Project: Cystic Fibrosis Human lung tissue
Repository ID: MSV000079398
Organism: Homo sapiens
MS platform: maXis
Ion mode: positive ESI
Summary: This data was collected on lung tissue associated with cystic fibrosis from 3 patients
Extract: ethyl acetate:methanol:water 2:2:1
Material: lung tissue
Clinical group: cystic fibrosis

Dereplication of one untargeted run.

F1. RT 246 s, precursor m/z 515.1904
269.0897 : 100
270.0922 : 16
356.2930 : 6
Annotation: Composition C26H28N4NaO6+; not identified further.

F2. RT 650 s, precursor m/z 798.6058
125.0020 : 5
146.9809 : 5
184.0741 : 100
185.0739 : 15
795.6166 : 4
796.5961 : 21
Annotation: Ion formula probably C45H85NO8P+.

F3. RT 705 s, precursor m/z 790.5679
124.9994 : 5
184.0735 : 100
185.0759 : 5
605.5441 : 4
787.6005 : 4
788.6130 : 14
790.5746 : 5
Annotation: C42H81NO10P+; most likely C42H80NO10P as [M+H]+. No structure assigned. Class: Glycerophospholipids.

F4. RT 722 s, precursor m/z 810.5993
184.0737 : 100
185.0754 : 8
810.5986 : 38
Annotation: Composition C44H86NNaO8P+; not identified further. Another ion of the same compound would help confirm this.

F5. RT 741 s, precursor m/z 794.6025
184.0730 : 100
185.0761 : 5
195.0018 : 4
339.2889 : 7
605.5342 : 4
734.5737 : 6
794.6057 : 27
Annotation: Composition C44H86NNaO7P+; not identified further. Class: Glycerophospholipids. Another ion of the same compound would help confirm this.
